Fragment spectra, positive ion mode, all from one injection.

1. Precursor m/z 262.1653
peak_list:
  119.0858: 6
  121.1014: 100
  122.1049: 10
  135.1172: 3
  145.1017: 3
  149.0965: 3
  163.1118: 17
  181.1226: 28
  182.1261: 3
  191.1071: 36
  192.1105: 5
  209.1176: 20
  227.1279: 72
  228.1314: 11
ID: Likely formula C12H20O5 ([M+NH4]+, ion C12H24NO5+). (p = 0.97). Observed at 156 s.
Peak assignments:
  m/z 119.0858 C9H11+
  m/z 121.1014 C9H13+
  m/z 163.1118 C11H15O+ (CH9NO4 lost)
  m/z 181.1226 C11H17O2+ (CH7NO3 lost)
  m/z 191.1071 C12H15O2+ (H9NO3 lost)
  m/z 209.1176 C12H17O3+ (2 H2O + NH3 lost)
  m/z 227.1279 C12H19O4+ (H2O + NH3 lost)

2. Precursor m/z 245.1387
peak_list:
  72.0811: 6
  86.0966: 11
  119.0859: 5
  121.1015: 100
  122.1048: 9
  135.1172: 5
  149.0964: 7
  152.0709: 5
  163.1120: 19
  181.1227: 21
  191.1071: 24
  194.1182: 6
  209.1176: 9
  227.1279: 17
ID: C12H21O5+ fits the precursor and fragments; [M+H]+ of C12H20O5. Structure not assigned. Observed at 156 s.
Peak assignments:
  m/z 119.0859 C9H11+
  m/z 121.1015 C9H13+
  m/z 135.1172 C10H15+
  m/z 149.0964 C10H13O+ (C2H8O4 lost)
  m/z 163.1120 C11H15O+ (CH6O4 lost)
  m/z 181.1227 C11H17O2+ (CH2O2 + H2O lost)
  m/z 191.1071 C12H15O2+ (3 H2O lost)
  m/z 209.1176 C12H17O3+ (2 H2O lost)
  m/z 227.1279 C12H19O4+ (H2O lost)

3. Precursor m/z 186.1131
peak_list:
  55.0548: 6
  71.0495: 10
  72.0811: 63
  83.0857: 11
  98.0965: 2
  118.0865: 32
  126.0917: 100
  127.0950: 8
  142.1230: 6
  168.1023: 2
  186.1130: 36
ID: Composition C9H16NO3+; not identified further. (p = 0.99). Observed at 156 s.
Peak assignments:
  m/z 55.0548 C4H7+
  m/z 71.0495 C4H7O+
  m/z 72.0811 C4H10N+
  m/z 83.0857 C6H11+
  m/z 118.0865 C5H12NO2+ (C4H4O lost)
  m/z 126.0917 C7H12NO+ (C2H4O2 lost)
  m/z 142.1230 C8H16NO+ (CO2 lost)
  m/z 186.1130 C9H16NO3+ (precursor)

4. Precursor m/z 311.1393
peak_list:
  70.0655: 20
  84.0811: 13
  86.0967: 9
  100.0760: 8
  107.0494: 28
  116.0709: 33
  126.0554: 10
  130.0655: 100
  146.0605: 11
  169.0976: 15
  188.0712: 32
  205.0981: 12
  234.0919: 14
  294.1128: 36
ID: Composition C18H19N2O3+; not identified further. (p = 1.00). Observed at 158 s.
Peak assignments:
  m/z 70.0655 C4H8N+
  m/z 84.0811 C5H10N+
  m/z 86.0967 C5H12N+
  m/z 100.0760 C5H10NO+
  m/z 107.0494 C7H7O+
  m/z 116.0709 C5H10NO2+
  m/z 126.0554 C6H8NO2+
  m/z 130.0655 C9H8N+
  m/z 146.0605 C9H8NO+
  m/z 169.0976 C8H13N2O2+
  m/z 188.0712 C11H10NO2+
  m/z 205.0981 C11H13N2O2+
  m/z 234.0919 C16H12NO+ (C2H7NO2 lost)
  m/z 294.1128 C18H16NO3+ (NH3 lost)

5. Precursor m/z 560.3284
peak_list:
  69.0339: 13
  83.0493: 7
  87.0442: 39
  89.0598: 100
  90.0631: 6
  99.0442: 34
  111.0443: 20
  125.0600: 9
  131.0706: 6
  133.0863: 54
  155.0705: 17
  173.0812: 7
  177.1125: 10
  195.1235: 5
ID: Likely formula C24H46O13 ([M+NH4]+, ion C24H50NO13+). (p = 0.98). Observed at 158 s.
Peak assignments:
  m/z 69.0339 C4H5O+
  m/z 83.0493 C5H7O+
  m/z 87.0442 C4H7O2+
  m/z 89.0598 C4H9O2+
  m/z 99.0442 C5H7O2+
  m/z 111.0443 C6H7O2+
  m/z 125.0600 C7H9O2+
  m/z 131.0706 C6H11O3+
  m/z 133.0863 C6H13O3+
  m/z 155.0705 C8H11O3+
  m/z 173.0812 C8H13O4+
  m/z 177.1125 C8H17O4+
  m/z 195.1235 C8H19O5+

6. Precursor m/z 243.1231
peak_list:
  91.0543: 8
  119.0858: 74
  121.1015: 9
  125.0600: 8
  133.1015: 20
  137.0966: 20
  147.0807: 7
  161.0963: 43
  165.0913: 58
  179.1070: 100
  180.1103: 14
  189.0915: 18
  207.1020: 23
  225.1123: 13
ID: Composition C12H19O5+; not identified further. (p = 1.00). Observed at 159 s.
Peak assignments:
  m/z 91.0543 C7H7+
  m/z 119.0858 C9H11+
  m/z 121.1015 C9H13+
  m/z 125.0600 C7H9O2+
  m/z 133.1015 C10H13+
  m/z 137.0966 C9H13O+
  m/z 147.0807 C10H11O+ (C2H8O4 lost)
  m/z 161.0963 C11H13O+ (CH6O4 lost)
  m/z 165.0913 C10H13O2+ (C2H6O3 lost)
  m/z 179.1070 C11H15O2+ (CH2O2 + H2O lost)
  m/z 189.0915 C12H13O2+ (3 H2O lost)
  m/z 207.1020 C12H15O3+ (2 H2O lost)
  m/z 225.1123 C12H17O4+ (H2O lost)

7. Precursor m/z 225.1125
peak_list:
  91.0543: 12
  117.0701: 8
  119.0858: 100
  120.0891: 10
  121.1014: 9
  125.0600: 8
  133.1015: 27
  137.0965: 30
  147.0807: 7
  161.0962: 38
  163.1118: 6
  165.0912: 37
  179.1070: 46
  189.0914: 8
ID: Composition C12H17O4+; not identified further. (p = 1.00). Observed at 159 s.
Peak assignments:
  m/z 91.0543 C7H7+
  m/z 117.0701 C9H9+
  m/z 119.0858 C9H11+
  m/z 121.1014 C9H13+
  m/z 125.0600 C7H9O2+
  m/z 133.1015 C10H13+ (C2H4O4 lost)
  m/z 137.0965 C9H13O+ (C3H4O3 lost)
  m/z 147.0807 C10H11O+ (C2H6O3 lost)
  m/z 161.0962 C11H13O+ (CH2O2 + H2O lost)
  m/z 163.1118 C11H15O+ (CH2O3 lost)
  m/z 165.0912 C10H13O2+ (C2H4O2 lost)
  m/z 179.1070 C11H15O2+ (CH2O2 lost)
  m/z 189.0914 C12H13O2+ (2 H2O lost)

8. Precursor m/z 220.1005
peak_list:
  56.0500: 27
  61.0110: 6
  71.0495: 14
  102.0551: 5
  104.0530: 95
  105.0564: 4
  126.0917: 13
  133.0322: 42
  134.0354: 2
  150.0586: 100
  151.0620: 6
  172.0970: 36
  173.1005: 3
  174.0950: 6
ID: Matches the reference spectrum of Met-C4:0. Formula C9H17NO3S, ion [M+H]+, structure CCCC(=O)NC(CCSC)C(=O)O. Observed at 159 s.
Peak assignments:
  m/z 56.0500 C3H6N+
  m/z 61.0110 C2H5S+
  m/z 71.0495 C4H7O+ (piece *C(=O)CCC)
  m/z 102.0551 C4H8NO2+
  m/z 104.0530 C4H10NS+
  m/z 126.0917 C7H12NO+ (C2H6O2S lost)
  m/z 133.0322 C5H9O2S+ (piece *C(CCSC)C(=O)O)
  m/z 150.0586 C5H12NO2S+ (piece *NC(CCSC)C(=O)O)
  m/z 172.0970 C8H14NO3+ (CH4S lost)
  m/z 174.0950 C8H16NOS+ (CH2O2 lost)

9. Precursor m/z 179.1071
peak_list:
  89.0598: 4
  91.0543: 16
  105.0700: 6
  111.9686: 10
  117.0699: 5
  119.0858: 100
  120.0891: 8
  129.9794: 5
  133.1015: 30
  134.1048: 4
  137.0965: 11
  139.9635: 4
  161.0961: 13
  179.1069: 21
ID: Composition C11H15O2+; not identified further. (p = 1.00) Co-elutes with scan 6, which gives this ion as a fragment: possibly formed in the source. Observed at 159 s.
Peak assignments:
  m/z 91.0543 C7H7+ (C4H8O2 lost)
  m/z 105.0700 C8H9+ (C3H6O2 lost)
  m/z 117.0699 C9H9+ (C2H6O2 lost)
  m/z 119.0858 C9H11+ (C2H4O2 lost)
  m/z 133.1015 C10H13+ (CH2O2 lost)
  m/z 137.0965 C9H13O+ (C2H2O lost)
  m/z 161.0961 C11H13O+ (H2O lost)
  m/z 179.1069 C11H15O2+ (precursor)

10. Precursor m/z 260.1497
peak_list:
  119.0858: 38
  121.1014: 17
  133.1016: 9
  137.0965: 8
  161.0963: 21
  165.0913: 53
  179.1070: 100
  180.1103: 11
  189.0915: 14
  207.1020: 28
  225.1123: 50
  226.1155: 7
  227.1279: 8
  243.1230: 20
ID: Composition C12H22NO5+; not identified further. (p = 1.00). Observed at 160 s.
Peak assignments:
  m/z 119.0858 C9H11+
  m/z 121.1014 C9H13+
  m/z 133.1016 C10H13+
  m/z 137.0965 C9H13O+
  m/z 161.0963 C11H13O+ (CH9NO4 lost)
  m/z 165.0913 C10H13O2+ (C2H9NO3 lost)
  m/z 179.1070 C11H15O2+ (CH7NO3 lost)
  m/z 189.0915 C12H13O2+ (H9NO3 lost)
  m/z 207.1020 C12H15O3+ (2 H2O + NH3 lost)
  m/z 225.1123 C12H17O4+ (H2O + NH3 lost)
  m/z 243.1230 C12H19O5+ (NH3 lost)

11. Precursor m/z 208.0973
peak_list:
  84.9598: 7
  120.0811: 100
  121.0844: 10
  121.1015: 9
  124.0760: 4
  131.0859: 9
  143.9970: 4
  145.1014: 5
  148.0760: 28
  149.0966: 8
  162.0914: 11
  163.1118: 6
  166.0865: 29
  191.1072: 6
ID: [M+H]+ of C11H13NO3. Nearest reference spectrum N-acetylphenylalanine, CC(=O)NC(Cc1ccccc1)C(=O)O; the fit is partial, so an isomer is as likely. Observed at 160 s.
Peak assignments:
  m/z 120.0811 C8H10N+ (C3H4O3 lost)
  m/z 162.0914 C10H12NO+ (CH2O2 lost)
  m/z 166.0865 C9H12NO2+ (C2H2O lost)

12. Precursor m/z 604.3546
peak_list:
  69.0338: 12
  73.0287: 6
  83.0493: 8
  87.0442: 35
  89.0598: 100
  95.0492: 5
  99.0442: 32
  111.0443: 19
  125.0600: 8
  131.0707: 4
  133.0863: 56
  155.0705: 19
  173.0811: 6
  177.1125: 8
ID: Likely formula C26H50O14 ([M+NH4]+, ion C26H54NO14+). (p = 0.96). Observed at 162 s.
Peak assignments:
  m/z 69.0338 C4H5O+
  m/z 73.0287 C3H5O2+
  m/z 83.0493 C5H7O+
  m/z 87.0442 C4H7O2+
  m/z 89.0598 C4H9O2+
  m/z 95.0492 C6H7O+
  m/z 99.0442 C5H7O2+
  m/z 111.0443 C6H7O2+
  m/z 125.0600 C7H9O2+
  m/z 131.0707 C6H11O3+
  m/z 133.0863 C6H13O3+
  m/z 155.0705 C8H11O3+
  m/z 173.0811 C8H13O4+
  m/z 177.1125 C8H17O4+

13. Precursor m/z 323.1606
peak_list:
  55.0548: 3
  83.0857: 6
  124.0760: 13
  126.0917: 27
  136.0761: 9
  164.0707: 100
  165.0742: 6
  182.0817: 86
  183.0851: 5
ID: Best ion formula, uncertain: C16H23N2O5+. (p = 0.51). Observed at 162 s.
Peak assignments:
  m/z 83.0857 C6H11+
  m/z 124.0760 C7H10NO+
  m/z 126.0917 C7H12NO+
  m/z 136.0761 C8H10NO+
  m/z 164.0707 C9H10NO2+
  m/z 182.0817 C9H12NO3+

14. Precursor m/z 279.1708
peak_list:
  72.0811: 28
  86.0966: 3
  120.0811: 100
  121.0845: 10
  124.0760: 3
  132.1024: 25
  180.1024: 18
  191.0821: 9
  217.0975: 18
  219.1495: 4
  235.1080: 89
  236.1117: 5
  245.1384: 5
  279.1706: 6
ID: Composition C15H23N2O3+; not identified further. (p = 1.00). Observed at 164 s.
Peak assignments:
  m/z 72.0811 C4H10N+
  m/z 120.0811 C8H10N+
  m/z 132.1024 C6H14NO2+
  m/z 180.1024 C10H14NO2+ (C5H9NO lost)
  m/z 191.0821 C10H11N2O2+ (C5H12O lost)
  m/z 217.0975 C12H13N2O2+ (C3H10O lost)
  m/z 219.1495 C13H19N2O+ (C2H4O2 lost)
  m/z 235.1080 C12H15N2O3+ (C3H8 lost)
  m/z 279.1706 C15H23N2O3+ (precursor)

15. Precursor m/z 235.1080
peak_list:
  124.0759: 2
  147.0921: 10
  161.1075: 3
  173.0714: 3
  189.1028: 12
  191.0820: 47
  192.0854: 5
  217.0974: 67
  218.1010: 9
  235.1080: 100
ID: Composition C12H15N2O3+; not identified further. (p = 1.00). Observed at 165 s.
Peak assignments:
  m/z 147.0921 C9H11N2+ (C3H4O3 lost)
  m/z 161.1075 C10H13N2+ (C2H2O3 lost)
  m/z 189.1028 C11H13N2O+ (CH2O2 lost)
  m/z 191.0820 C10H11N2O2+ (C2H4O lost)
  m/z 217.0974 C12H13N2O2+ (H2O lost)
  m/z 235.1080 C12H15N2O3+ (precursor)

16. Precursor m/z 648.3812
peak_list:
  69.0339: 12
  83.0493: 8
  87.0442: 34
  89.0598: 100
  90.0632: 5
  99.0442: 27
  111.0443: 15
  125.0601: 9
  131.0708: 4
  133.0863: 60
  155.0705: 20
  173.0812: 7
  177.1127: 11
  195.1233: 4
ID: Likely formula C28H54O15 ([M+NH4]+, ion C28H58NO15+). (p = 0.95). Observed at 166 s.
Ranked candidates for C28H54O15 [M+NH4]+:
  OCCOCCOCCOCCOCCOCCOC1COC2C(OCCOCCOCCOCCOCCO)COC12 (in silico) (14%)
  other (86%)
Peak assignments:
  m/z 69.0339 C4H5O+
  m/z 83.0493 C5H7O+
  m/z 87.0442 C4H7O2+
  m/z 89.0598 C4H9O2+
  m/z 99.0442 C5H7O2+
  m/z 111.0443 C6H7O2+
  m/z 125.0601 C7H9O2+
  m/z 131.0708 C6H11O3+
  m/z 133.0863 C6H13O3+
  m/z 155.0705 C8H11O3+
  m/z 173.0812 C8H13O4+
  m/z 177.1127 C8H17O4+
  m/z 195.1233 C8H19O5+

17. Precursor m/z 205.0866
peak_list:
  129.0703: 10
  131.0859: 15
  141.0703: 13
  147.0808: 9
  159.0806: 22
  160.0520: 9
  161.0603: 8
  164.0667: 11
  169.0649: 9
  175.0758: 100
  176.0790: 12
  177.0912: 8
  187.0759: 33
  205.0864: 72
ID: Level 3: related to the [M+H-H2O]+ ion of 1-[3-hydroxy-2-(2-hydroxypropan-2-yl)-2,3-dihydro-1-benzofuran-5-yl]ethanone, CC(=O)c1ccc2c(c1)C(O)C(C(C)(C)O)O2, with -CH2 (-14.0157 Da). 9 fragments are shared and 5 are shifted. Ion formula C12H13O3+. The scaffold is a hypothesis. Observed at 168 s.
Peak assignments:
  m/z 129.0703 C10H9+ (C2H4O3 lost)
  m/z 131.0859 C10H11+ (C2H2O3 lost)
  m/z 141.0703 C11H9+ (CH2O2 + H2O lost)
  m/z 159.0806 C11H11O+ (CH2O2 lost)
  m/z 161.0603 C10H9O2+ (C2H4O lost)
  m/z 169.0649 C12H9O+ (2 H2O lost)
  m/z 175.0758 C11H11O2+ (CH2O lost)
  m/z 187.0759 C12H11O2+ (H2O lost)
  m/z 205.0864 C12H13O3+ (precursor)

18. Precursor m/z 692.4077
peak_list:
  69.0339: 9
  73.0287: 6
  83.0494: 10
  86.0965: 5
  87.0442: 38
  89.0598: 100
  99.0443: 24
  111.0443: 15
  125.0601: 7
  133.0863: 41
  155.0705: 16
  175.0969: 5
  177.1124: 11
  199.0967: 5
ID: Likely formula C30H58O16 ([M+NH4]+, ion C30H62NO16+). (p = 0.94). Observed at 169 s.
Peak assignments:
  m/z 69.0339 C4H5O+
  m/z 73.0287 C3H5O2+
  m/z 83.0494 C5H7O+
  m/z 87.0442 C4H7O2+
  m/z 89.0598 C4H9O2+
  m/z 99.0443 C5H7O2+
  m/z 111.0443 C6H7O2+
  m/z 125.0601 C7H9O2+
  m/z 133.0863 C6H13O3+
  m/z 155.0705 C8H11O3+
  m/z 175.0969 C8H15O4+
  m/z 177.1124 C8H17O4+
  m/z 199.0967 C10H15O4+

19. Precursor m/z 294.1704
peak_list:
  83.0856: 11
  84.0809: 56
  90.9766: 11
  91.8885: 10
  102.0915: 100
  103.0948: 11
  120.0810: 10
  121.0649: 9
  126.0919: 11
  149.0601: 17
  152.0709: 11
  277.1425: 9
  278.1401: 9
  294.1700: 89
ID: Composition C16H24NO4+; not identified further. (p = 0.99). Observed at 170 s.
Peak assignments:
  m/z 83.0856 C6H11+
  m/z 84.0809 C5H10N+
  m/z 102.0915 C5H12NO+
  m/z 120.0810 C8H10N+
  m/z 121.0649 C8H9O+
  m/z 126.0919 C7H12NO+
  m/z 149.0601 C9H9O2+
  m/z 152.0709 C8H10NO2+
  m/z 278.1401 C15H20NO4+ (CH4 lost)
  m/z 294.1700 C16H24NO4+ (precursor)

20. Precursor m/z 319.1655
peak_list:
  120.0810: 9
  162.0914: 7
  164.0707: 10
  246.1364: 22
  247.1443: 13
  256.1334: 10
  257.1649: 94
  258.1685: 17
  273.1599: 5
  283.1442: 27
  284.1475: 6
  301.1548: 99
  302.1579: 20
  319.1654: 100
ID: Likely formula C17H22N2O4 ([M+H]+, ion C17H23N2O4+). (p = 0.89). Observed at 171 s.
Peak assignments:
  m/z 120.0810 C8H10N+
  m/z 162.0914 C10H12NO+
  m/z 164.0707 C9H10NO2+
  m/z 246.1364 C14H18N2O2+•
  m/z 247.1443 C14H19N2O2+ (C3H4O2 lost)
  m/z 256.1334 C16H18NO2+ (CH5NO2 lost)
  m/z 257.1649 C16H21N2O+ (CH2O3 lost)
  m/z 273.1599 C16H21N2O2+ (CH2O2 lost)
  m/z 283.1442 C17H19N2O2+ (2 H2O lost)
  m/z 301.1548 C17H21N2O3+ (H2O lost)
  m/z 319.1654 C17H23N2O4+ (precursor)

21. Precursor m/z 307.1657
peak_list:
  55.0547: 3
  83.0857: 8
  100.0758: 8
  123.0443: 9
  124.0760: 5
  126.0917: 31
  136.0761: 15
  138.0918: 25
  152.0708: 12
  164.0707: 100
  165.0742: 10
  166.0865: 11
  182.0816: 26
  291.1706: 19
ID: Composition C16H23N2O4+; not identified further. (p = 0.99). Observed at 173 s.
Peak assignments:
  m/z 83.0857 C6H11+
  m/z 100.0758 C5H10NO+
  m/z 123.0443 C7H7O2+
  m/z 124.0760 C7H10NO+
  m/z 126.0917 C7H12NO+
  m/z 136.0761 C8H10NO+
  m/z 138.0918 C8H12NO+
  m/z 152.0708 C8H10NO2+
  m/z 164.0707 C9H10NO2+
  m/z 166.0865 C9H12NO2+
  m/z 182.0816 C9H12NO3+

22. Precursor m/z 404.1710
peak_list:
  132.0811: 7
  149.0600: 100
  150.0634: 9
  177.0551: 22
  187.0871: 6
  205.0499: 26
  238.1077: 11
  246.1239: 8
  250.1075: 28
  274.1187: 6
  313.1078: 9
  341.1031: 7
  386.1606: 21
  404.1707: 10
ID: Composition C21H26NO7+; not identified further. (p = 0.99). Observed at 174 s.
Peak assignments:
  m/z 132.0811 C9H10N+
  m/z 149.0600 C9H9O2+
  m/z 177.0551 C10H9O3+
  m/z 205.0499 C11H9O4+
  m/z 238.1077 C12H16NO4+
  m/z 250.1075 C13H16NO4+
  m/z 313.1078 C18H17O5+ (C3H9NO2 lost)
  m/z 341.1031 C19H17O6+ (C2H9NO lost)
  m/z 386.1606 C21H24NO6+ (H2O lost)
  m/z 404.1707 C21H26NO7+ (precursor)

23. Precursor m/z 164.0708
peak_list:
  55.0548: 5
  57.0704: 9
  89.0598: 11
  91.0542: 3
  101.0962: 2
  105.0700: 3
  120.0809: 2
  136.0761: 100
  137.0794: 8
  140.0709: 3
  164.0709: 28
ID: Composition C9H10NO2+; not identified further. (p = 0.95). Observed at 174 s.
Peak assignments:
  m/z 55.0548 C4H7+
  m/z 136.0761 C8H10NO+ (CO lost)
  m/z 164.0709 C9H10NO2+ (precursor)

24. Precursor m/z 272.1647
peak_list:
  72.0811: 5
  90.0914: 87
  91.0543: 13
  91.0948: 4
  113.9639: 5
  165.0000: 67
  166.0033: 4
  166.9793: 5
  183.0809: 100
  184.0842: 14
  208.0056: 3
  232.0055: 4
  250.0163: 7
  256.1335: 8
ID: Likely formula C17H21NO2 ([M+H]+, ion C17H22NO2+). (p = 0.91). Observed at 175 s.
Ranked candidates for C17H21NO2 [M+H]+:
  CN(C)CCOC(c1ccccc1)c1ccccc1O (in silico) (17%)
  other (83%)
Peak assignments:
  m/z 72.0811 C4H10N+
  m/z 90.0914 C4H12NO+
  m/z 91.0543 C7H7+
  m/z 183.0809 C13H11O+ (C4H11NO lost)
  m/z 256.1335 C16H18NO2+ (CH4 lost)

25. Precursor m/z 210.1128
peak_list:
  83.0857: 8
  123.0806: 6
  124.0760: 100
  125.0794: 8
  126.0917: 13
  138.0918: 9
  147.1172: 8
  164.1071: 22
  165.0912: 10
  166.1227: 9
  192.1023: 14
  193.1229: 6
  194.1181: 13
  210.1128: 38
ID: Composition C11H16NO3+; not identified further. (p = 0.99). Observed at 175 s.
Peak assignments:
  m/z 83.0857 C6H11+
  m/z 123.0806 C8H11O+ (C3H5NO2 lost)
  m/z 124.0760 C7H10NO+ (C4H6O2 lost)
  m/z 126.0917 C7H12NO+ (C4H4O2 lost)
  m/z 138.0918 C8H12NO+ (C3H4O2 lost)
  m/z 164.1071 C10H14NO+ (CH2O2 lost)
  m/z 165.0912 C10H13O2+ (CH3NO lost)
  m/z 166.1227 C10H16NO+ (CO2 lost)
  m/z 192.1023 C11H14NO2+ (H2O lost)
  m/z 210.1128 C11H16NO3+ (precursor)

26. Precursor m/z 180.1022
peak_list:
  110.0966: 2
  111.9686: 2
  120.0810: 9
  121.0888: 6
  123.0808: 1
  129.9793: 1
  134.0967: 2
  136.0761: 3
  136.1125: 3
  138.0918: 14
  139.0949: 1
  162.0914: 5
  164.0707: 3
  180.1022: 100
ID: Composition C10H14NO2+; not identified further. (p = 0.99). Observed at 177 s.
Peak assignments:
  m/z 110.0966 C7H12N+ (C3H2O2 lost)
  m/z 120.0810 C8H10N+ (C2H4O2 lost)
  m/z 121.0888 C8H11N+•
  m/z 123.0808 C8H11O+ (C2H3NO lost)
  m/z 134.0967 C9H12N+ (CH2O2 lost)
  m/z 136.0761 C8H10NO+ (C2H4O lost)
  m/z 136.1125 C9H14N+ (CO2 lost)
  m/z 138.0918 C8H12NO+ (C2H2O lost)
  m/z 162.0914 C10H12NO+ (H2O lost)
  m/z 164.0707 C9H10NO2+ (CH4 lost)
  m/z 180.1022 C10H14NO2+ (precursor)

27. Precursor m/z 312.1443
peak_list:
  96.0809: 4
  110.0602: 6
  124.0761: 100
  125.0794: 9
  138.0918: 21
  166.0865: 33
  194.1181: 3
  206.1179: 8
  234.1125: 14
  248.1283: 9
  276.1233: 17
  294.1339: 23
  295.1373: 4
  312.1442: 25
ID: Composition C15H22NO6+; not identified further. (p = 0.99). Observed at 178 s.
Peak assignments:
  m/z 110.0602 C6H8NO+
  m/z 124.0761 C7H10NO+
  m/z 138.0918 C8H12NO+
  m/z 166.0865 C9H12NO2+
  m/z 206.1179 C12H16NO2+
  m/z 234.1125 C13H16NO3+ (C2H6O3 lost)
  m/z 248.1283 C14H18NO3+ (CH2O2 + H2O lost)
  m/z 276.1233 C15H18NO4+ (2 H2O lost)
  m/z 294.1339 C15H20NO5+ (H2O lost)
  m/z 312.1442 C15H22NO6+ (precursor)

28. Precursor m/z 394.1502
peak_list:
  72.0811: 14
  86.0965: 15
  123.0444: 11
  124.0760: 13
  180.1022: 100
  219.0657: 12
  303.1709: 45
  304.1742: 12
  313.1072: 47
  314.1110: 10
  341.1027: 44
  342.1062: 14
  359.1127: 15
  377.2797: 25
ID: Composition C19H24NO8+; not identified further. (p = 0.93). Observed at 180 s.
Peak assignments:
  m/z 123.0444 C7H7O2+
  m/z 180.1022 C10H14NO2+
  m/z 219.0657 C12H11O4+
  m/z 313.1072 C18H17O5+ (CH7NO3 lost)
  m/z 341.1027 C19H17O6+ (2 H2O + NH3 lost)
  m/z 359.1127 C19H19O7+ (H2O + NH3 lost)

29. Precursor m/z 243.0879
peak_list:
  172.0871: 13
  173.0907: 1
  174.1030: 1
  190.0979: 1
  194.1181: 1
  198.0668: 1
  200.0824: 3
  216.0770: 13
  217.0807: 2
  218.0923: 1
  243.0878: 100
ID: lumichrome, C12H10N4O2, [M+H]+, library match (level 2). SMILES Cc1cc2nc3[nH]c(=O)[nH]c(=O)c3nc2cc1C. Observed at 181 s.
Peak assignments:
  m/z 172.0871 C10H10N3+ (C2HNO2 lost)
  m/z 198.0668 C11H8N3O+ (CH3NO lost)
  m/z 200.0824 C11H10N3O+ (HNCO lost)
  m/z 216.0770 C11H10N3O2+ (HCN lost)
  m/z 243.0878 C12H11N4O2+ (precursor)

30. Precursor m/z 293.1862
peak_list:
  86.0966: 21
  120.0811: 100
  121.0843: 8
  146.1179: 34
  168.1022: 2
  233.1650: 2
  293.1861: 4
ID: Likely formula C16H24N2O3 ([M+H]+, ion C16H25N2O3+). (p = 0.99). Observed at 182 s.
Ranked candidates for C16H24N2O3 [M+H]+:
  COC(=O)C(CC(C)C)NC(=O)C(N)Cc1ccccc1 (46%)
  COC(=O)C(Cc1ccccc1)NC(=O)C(N)CC(C)C (7%)
  CCC(C)C(NC(=O)C(N)Cc1ccccc1)C(=O)OC (in silico) (3%)
  other (44%)
Peak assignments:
  m/z 86.0966 C5H12N+
  m/z 120.0811 C8H10N+
  m/z 146.1179 C7H16NO2+
  m/z 293.1861 C16H25N2O3+ (precursor)

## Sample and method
Source: Homo sapiens
Acquired on: Q Exactive
Study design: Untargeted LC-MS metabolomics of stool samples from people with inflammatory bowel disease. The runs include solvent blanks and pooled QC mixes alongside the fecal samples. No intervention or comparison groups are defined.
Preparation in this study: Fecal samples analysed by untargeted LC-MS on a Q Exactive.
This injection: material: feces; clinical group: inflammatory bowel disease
Dataset: IBD Stool Samples Metabolomics
